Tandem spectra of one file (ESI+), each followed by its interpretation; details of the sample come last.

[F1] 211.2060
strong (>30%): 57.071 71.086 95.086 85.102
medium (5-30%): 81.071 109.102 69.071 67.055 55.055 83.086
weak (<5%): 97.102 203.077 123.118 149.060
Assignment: Composition C14H27O+; not identified further. Confidence 1.00. Retention 36.6 min.
Fragment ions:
  55.055 = C4H7+
  57.071 = C4H9+
  67.055 = C5H7+
  69.071 = C5H9+
  71.086 = C5H11+
  81.071 = C6H9+
  83.086 = C6H11+
  85.102 = C6H13+
  95.086 = C7H11+
  97.102 = C7H13+
  109.102 = C8H13+

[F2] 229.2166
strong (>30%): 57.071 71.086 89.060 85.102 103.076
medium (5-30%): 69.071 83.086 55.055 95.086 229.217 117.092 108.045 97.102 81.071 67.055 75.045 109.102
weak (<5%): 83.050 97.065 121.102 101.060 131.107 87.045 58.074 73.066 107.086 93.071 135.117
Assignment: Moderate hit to Myristic acid, CCCCCCCCCCCCCC(=O)O; C14H28O2 as [M+H]+. The formula is firmer than the structure. In shorthand, FA 14:0. Ambiguous: FA 14:0 fits too. Retention 36.6 min.
Fragment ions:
  55.055 = C4H7+
  57.071 = C4H9+
  69.071 = C5H9+
  71.086 = C5H11+
  73.066 = C4H9O+
  81.071 = C6H9+
  83.086 = C6H11+
  85.102 = C6H13+
  95.086 = C7H11+
  97.102 = C7H13+
  103.076 = C5H11O2+
  121.102 = C9H13+
  229.217 = C14H29O2+ (precursor)

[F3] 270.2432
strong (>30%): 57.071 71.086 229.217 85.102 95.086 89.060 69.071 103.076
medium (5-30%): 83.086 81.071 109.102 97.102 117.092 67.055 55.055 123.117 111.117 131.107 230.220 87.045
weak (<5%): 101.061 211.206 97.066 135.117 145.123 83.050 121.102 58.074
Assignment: Composition C16H32NO2+; not identified further. Confidence 1.00. Retention 36.6 min.
Fragment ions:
  55.055 = C4H7+
  57.071 = C4H9+
  67.055 = C5H7+
  69.071 = C5H9+
  71.086 = C5H11+
  81.071 = C6H9+
  83.086 = C6H11+
  85.102 = C6H13+
  87.045 = C4H7O2+
  95.086 = C7H11+
  97.066 = C6H9O+
  97.102 = C7H13+
  101.061 = C5H9O2+
  103.076 = C5H11O2+
  109.102 = C8H13+
  111.117 = C8H15+
  117.092 = C6H13O2+
  123.117 = C9H15+
  131.107 = C7H15O2+
  135.117 = C10H15+
  145.123 = C8H17O2+
  211.206 = C14H27O+ (C2H5NO lost)
  229.217 = C14H29O2+ (C2H3N lost)

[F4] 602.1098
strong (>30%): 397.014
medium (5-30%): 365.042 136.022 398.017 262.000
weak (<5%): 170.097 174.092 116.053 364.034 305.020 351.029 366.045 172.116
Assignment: Unknown. Retention 36.6 min.

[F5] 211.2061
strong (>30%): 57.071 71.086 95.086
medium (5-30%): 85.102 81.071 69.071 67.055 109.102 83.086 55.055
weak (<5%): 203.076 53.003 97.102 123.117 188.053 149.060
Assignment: Composition C14H27O+; not identified further. Confidence 1.00. Retention 36.6 min.
Fragment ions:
  55.055 = C4H7+
  57.071 = C4H9+
  67.055 = C5H7+
  69.071 = C5H9+
  71.086 = C5H11+
  81.071 = C6H9+
  83.086 = C6H11+
  85.102 = C6H13+
  95.086 = C7H11+
  109.102 = C8H13+

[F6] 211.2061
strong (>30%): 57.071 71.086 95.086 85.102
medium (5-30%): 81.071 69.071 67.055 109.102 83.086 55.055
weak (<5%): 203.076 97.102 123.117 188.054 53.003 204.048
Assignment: Composition C14H27O+; not identified further. Likely class: Fatty Acyls. Confidence 1.00. Retention 36.6 min.
Fragment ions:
  55.055 = C4H7+
  57.071 = C4H9+
  67.055 = C5H7+
  69.071 = C5H9+
  71.086 = C5H11+
  81.071 = C6H9+
  83.086 = C6H11+
  85.102 = C6H13+
  95.086 = C7H11+
  97.102 = C7H13+
  109.102 = C8H13+

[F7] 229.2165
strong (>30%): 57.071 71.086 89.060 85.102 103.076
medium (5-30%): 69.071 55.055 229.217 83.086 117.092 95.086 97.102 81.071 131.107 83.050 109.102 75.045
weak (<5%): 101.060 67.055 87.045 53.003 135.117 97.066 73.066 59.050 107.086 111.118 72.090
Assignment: C14H28O2, [M+H]+: Myristic acid or an isomer (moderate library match). CCCCCCCCCCCCCC(=O)O The isomer FA 14:0 fits about as well. Possibly an in-source product of F3. Retention 36.6 min.
Fragment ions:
  55.055 = C4H7+
  57.071 = C4H9+
  59.050 = C3H7O+
  69.071 = C5H9+
  71.086 = C5H11+
  73.066 = C4H9O+
  81.071 = C6H9+
  83.086 = C6H11+
  85.102 = C6H13+
  95.086 = C7H11+
  97.102 = C7H13+
  103.076 = C5H11O2+
  229.217 = C14H29O2+ (precursor)

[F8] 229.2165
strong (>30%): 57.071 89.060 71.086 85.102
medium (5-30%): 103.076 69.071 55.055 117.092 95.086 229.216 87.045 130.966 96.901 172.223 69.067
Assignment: Composition C14H29O2+; not identified further. Confidence 1.00. May be an in-source fragment of F3. Retention 36.6 min.
Fragment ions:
  55.055 = C4H7+
  57.071 = C4H9+
  69.071 = C5H9+
  71.086 = C5H11+
  85.102 = C6H13+
  87.045 = C4H7O2+
  95.086 = C7H11+
  103.076 = C5H11O2+
  117.092 = C6H13O2+
  229.216 = C14H29O2+ (precursor)

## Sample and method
Run type: blank
Method: hydroxyl derivatization
Study: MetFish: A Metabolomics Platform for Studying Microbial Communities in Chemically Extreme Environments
